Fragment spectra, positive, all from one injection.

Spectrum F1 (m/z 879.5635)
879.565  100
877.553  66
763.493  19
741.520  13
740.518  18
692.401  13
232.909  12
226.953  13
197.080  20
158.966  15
Unknown. Eluted at 1277 s.

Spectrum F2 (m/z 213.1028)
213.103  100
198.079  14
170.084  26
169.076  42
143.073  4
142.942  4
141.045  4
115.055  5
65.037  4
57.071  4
Formula C13H12N2O, ion [M+H]+. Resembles Harmine (COc1ccc2c(c1)[nH]c1c(C)nccc12) but not peak for peak; possibly an isomer. Compound class: Alkaloids and derivatives / Harmala alkaloids. Eluted at 1281 s.
Annotated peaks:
- m/z 169.076 C11H9N2+ (loss of C2H4O)
- m/z 170.084 C11H10N2+•
- m/z 198.079 C12H10N2O+•
- m/z 213.103 C13H13N2O+ precursor

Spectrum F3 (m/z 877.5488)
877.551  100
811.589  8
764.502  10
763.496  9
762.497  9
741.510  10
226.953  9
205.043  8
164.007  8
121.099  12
Unassigned. Eluted at 1285 s.

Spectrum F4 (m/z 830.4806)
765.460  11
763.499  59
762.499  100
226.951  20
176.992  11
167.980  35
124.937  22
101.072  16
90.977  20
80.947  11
Not annotated. Eluted at 1286 s.

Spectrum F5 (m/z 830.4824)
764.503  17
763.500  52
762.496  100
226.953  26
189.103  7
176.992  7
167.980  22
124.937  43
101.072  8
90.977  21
Not annotated. Eluted at 1286 s.

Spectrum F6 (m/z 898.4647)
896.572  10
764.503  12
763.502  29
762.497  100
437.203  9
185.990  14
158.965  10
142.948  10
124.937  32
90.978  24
No annotation. Eluted at 1287 s.

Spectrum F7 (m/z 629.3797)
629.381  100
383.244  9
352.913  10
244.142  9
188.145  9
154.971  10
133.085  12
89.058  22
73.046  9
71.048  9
Unknown. Eluted at 1289 s.

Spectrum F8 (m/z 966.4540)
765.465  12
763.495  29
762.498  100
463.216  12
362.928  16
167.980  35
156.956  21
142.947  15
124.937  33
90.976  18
No confident match or formula. Eluted at 1289 s.

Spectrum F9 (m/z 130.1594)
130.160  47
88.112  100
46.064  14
The ion is C8H20N+. Likely class: Organonitrogen compounds. (p = 1.00). Eluted at 1293 s.
Annotated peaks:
- m/z 88.112 C5H14N+ (loss of C3H6)
- m/z 130.160 C8H20N+ precursor

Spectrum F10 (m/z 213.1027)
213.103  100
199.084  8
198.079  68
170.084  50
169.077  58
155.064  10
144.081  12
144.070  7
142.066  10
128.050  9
[M+H]+ of Harmine (C13H12N2O); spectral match. COc1ccc2c(c1)[nH]c1c(C)nccc12. Class: Alkaloids and derivatives / Harmala alkaloids. Eluted at 1293 s.
Annotated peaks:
- m/z 128.050 C9H6N+ (loss of C4H7NO)
- m/z 142.066 C10H8N+ (loss of C3H5NO)
- m/z 144.081 C10H10N+ (loss of C3H3NO)
- m/z 169.077 C11H9N2+ (loss of C2H4O)
- m/z 170.084 C11H10N2+•
- m/z 198.079 C12H10N2O+•
- m/z 213.103 C13H13N2O+ precursor

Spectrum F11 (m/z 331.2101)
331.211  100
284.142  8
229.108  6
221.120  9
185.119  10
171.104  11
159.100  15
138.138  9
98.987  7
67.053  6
No annotation. Eluted at 1296 s.

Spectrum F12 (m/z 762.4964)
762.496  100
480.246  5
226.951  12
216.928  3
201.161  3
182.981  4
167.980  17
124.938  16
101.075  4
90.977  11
Not annotated. Eluted at 1296 s.

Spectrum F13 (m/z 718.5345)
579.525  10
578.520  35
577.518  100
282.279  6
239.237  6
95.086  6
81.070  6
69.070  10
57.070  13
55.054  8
Tentative: PE 34:1 (C39H76NO8P, [M+H]+). Sum composition; the individual chains are not resolved. Compound class: phosphatidylethanolamine. Eluted at 1297 s.
Annotated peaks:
- m/z 57.070 C4H9+
- m/z 69.070 C5H9+
- m/z 81.070 C6H9+
- m/z 95.086 C7H11+
- m/z 239.237 C16H31O+
- m/z 282.279 C18H36NO+
- m/z 577.518 C37H69O4+

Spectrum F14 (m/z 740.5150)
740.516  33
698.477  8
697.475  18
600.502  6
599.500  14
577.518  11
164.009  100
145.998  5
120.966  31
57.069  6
No confident match or formula. Eluted at 1302 s.

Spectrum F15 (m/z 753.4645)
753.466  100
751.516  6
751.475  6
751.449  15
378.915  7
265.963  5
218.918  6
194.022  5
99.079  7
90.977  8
Unassigned. Eluted at 1307 s.

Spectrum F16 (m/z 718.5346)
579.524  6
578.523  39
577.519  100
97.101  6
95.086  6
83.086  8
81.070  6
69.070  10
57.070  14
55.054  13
Lipid: PE 34:1 (C39H76NO8P, [M+H]+). Eluted at 1309 s.
Annotated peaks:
- m/z 55.054 C4H7+
- m/z 57.070 C4H9+
- m/z 69.070 C5H9+
- m/z 81.070 C6H9+
- m/z 83.086 C6H11+
- m/z 95.086 C7H11+
- m/z 97.101 C7H13+
- m/z 577.519 C37H69O4+

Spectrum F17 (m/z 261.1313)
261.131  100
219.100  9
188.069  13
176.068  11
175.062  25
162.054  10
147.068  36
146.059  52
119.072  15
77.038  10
Not annotated. Eluted at 1313 s.

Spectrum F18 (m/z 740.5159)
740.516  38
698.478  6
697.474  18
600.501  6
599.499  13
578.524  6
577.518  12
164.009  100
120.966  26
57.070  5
No annotation. Eluted at 1314 s.

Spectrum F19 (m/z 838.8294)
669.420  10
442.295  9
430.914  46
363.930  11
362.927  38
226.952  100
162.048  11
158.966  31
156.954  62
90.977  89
No annotation. Eluted at 1315 s.

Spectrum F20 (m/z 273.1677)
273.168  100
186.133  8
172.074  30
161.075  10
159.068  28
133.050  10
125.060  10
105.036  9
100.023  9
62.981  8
No annotation. Eluted at 1316 s.

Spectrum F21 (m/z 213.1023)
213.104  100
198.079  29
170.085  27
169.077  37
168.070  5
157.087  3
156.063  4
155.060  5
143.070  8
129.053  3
Harmine, C13H12N2O, [M+H]+, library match (level 2). SMILES COc1ccc2c(c1)[nH]c1c(C)nccc12. (Harmala alkaloids). Eluted at 1319 s.
Annotated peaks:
- m/z 155.060 C10H7N2+ (loss of C3H6O)
- m/z 169.077 C11H9N2+ (loss of C2H4O)
- m/z 198.079 C12H10N2O+•
- m/z 213.104 C13H13N2O+ precursor

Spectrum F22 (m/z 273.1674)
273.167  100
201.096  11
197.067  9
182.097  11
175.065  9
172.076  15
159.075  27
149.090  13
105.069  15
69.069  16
Unassigned. Eluted at 1320 s.

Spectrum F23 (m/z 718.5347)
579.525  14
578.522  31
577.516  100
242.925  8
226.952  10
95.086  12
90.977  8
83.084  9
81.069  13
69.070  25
[M+H]+ of PE 34:1, C39H76NO8P (rule-based lipid annotation). Eluted at 1322 s.
Annotated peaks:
- m/z 69.070 C5H9+
- m/z 81.069 C6H9+
- m/z 95.086 C7H11+

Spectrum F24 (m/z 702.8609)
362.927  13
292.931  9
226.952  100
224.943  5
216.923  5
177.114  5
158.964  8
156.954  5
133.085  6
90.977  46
Not annotated. Eluted at 1322 s.

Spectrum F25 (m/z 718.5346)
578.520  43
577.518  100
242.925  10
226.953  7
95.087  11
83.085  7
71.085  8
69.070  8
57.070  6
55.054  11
PE 34:1, C39H76NO8P, [M+H]+; phosphatidylethanolamine by its class-specific fragments. Eluted at 1323 s.
Annotated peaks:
- m/z 55.054 C4H7+
- m/z 57.070 C4H9+
- m/z 69.070 C5H9+
- m/z 71.085 C5H11+
- m/z 83.085 C6H11+
- m/z 95.087 C7H11+
- m/z 577.518 C37H69O4+

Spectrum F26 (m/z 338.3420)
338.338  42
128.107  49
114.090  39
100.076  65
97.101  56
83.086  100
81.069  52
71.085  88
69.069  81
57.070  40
Likely formula C22H43NO ([M+H]+, ion C22H44NO+). Likely class: Fatty Acyls. (p = 0.93). Eluted at 1330 s.
Annotated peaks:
- m/z 57.070 C4H9+
- m/z 71.085 C5H11+
- m/z 81.069 C6H9+
- m/z 83.086 C6H11+
- m/z 97.101 C7H13+
- m/z 100.076 C5H10NO+
- m/z 128.107 C7H14NO+

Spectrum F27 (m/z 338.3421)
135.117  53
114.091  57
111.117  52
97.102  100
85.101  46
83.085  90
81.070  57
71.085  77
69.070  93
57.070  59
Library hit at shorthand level: FA 22:1 amide | C22H43NO | [M+H]+. The chain is known only by its carbons and double bonds. (fatty acid amide). Eluted at 1331 s.
Annotated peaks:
- m/z 57.070 C4H9+
- m/z 69.070 C5H9+
- m/z 71.085 C5H11+
- m/z 81.070 C6H9+
- m/z 83.085 C6H11+
- m/z 85.101 C6H13+
- m/z 97.102 C7H13+
- m/z 111.117 C8H15+
- m/z 114.091 C6H12NO+
- m/z 135.117 C10H15+

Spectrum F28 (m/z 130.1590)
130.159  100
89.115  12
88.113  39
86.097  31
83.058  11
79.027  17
The ion is C8H20N+. Likely class: Organonitrogen compounds. (p = 1.00). Eluted at 1332 s.
Annotated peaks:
- m/z 86.097 C5H12N+ (loss of C3H8)
- m/z 88.113 C5H14N+ (loss of C3H6)
- m/z 130.159 C8H20N+ precursor

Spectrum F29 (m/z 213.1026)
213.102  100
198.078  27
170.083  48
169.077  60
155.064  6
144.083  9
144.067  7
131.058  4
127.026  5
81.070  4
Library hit: Harmine; C13H12N2O; [M+H]+; COc1ccc2c(c1)[nH]c1c(C)nccc12. Class: Harmala alkaloids. Eluted at 1332 s.
Annotated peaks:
- m/z 169.077 C11H9N2+ (loss of C2H4O)
- m/z 170.083 C11H10N2+•
- m/z 198.078 C12H10N2O+•
- m/z 213.102 C13H13N2O+ precursor

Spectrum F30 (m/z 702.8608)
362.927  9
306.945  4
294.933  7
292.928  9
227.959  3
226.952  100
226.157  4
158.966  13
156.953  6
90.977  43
No confident match or formula. Eluted at 1333 s.

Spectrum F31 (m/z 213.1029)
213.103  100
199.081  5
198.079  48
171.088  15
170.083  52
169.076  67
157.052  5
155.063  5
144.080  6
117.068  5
Neutral formula C13H12N2O ([M+H]+); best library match Harmine, SMILES COc1ccc2c(c1)[nH]c1c(C)nccc12. Belongs to Alkaloids and derivatives / Harmala alkaloids. Eluted at 1334 s.
Annotated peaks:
- m/z 144.080 C10H10N+ (loss of C3H3NO)
- m/z 169.076 C11H9N2+ (loss of C2H4O)
- m/z 170.083 C11H10N2+•
- m/z 198.079 C12H10N2O+•
- m/z 213.103 C13H13N2O+ precursor

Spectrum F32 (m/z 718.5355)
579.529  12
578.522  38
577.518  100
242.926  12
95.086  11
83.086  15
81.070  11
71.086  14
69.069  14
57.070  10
[M+H]+ of PE 34:1, C39H76NO8P (rule-based lipid annotation). Eluted at 1338 s.
Annotated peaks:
- m/z 57.070 C4H9+
- m/z 69.069 C5H9+
- m/z 71.086 C5H11+
- m/z 81.070 C6H9+
- m/z 83.086 C6H11+
- m/z 95.086 C7H11+
- m/z 577.518 C37H69O4+

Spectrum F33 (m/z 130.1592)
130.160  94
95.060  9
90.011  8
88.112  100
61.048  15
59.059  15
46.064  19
The ion is C8H20N+. Likely class: Organonitrogen compounds. (p = 0.99). Eluted at 1339 s.
Annotated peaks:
- m/z 88.112 C5H14N+ (loss of C3H6)
- m/z 130.160 C8H20N+ precursor

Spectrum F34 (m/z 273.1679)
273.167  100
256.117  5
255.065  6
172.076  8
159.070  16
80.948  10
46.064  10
Unassigned. Eluted at 1339 s.

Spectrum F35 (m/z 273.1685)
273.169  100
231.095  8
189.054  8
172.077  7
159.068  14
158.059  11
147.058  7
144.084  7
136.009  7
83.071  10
Not annotated. Eluted at 1340 s.

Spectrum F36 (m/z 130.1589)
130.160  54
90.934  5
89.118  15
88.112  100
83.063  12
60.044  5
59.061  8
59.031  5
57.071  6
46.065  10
The ion is C8H20N+. Likely class: Organonitrogen compounds. (p = 1.00). Eluted at 1345 s.
Annotated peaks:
- m/z 46.065 C2H8N+ (loss of C6H12)
- m/z 57.071 C4H9+ (loss of C4H11N)
- m/z 88.112 C5H14N+ (loss of C3H6)
- m/z 130.160 C8H20N+ precursor

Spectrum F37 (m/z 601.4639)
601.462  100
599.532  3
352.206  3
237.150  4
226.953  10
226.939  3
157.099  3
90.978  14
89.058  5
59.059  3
Unknown. Eluted at 1347 s.

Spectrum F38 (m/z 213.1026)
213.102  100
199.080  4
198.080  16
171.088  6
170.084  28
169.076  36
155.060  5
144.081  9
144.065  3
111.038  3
Putatively Harmine (C13H12N2O, [M+H]+): COc1ccc2c(c1)[nH]c1c(C)nccc12. (Alkaloids and derivatives / Harmala alkaloids). Eluted at 1348 s.
Annotated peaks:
- m/z 144.081 C10H10N+ (loss of C3H3NO)
- m/z 155.060 C10H7N2+ (loss of C3H6O)
- m/z 169.076 C11H9N2+ (loss of C2H4O)
- m/z 170.084 C11H10N2+•
- m/z 198.080 C12H10N2O+•
- m/z 213.102 C13H13N2O+ precursor

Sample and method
Sample origin: Pseudomonas aeruginosa
Mass spectrometer: timsTOF Pro
Method: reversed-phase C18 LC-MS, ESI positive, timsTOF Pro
Medium: LB medium
Extract: methanol
Material: bacterial cell pellet
Time: grown to OD600 about 2
Strain: isolate F2059
Title: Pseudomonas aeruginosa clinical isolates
Keywords: Pseudomonas aeruginosa
Accession: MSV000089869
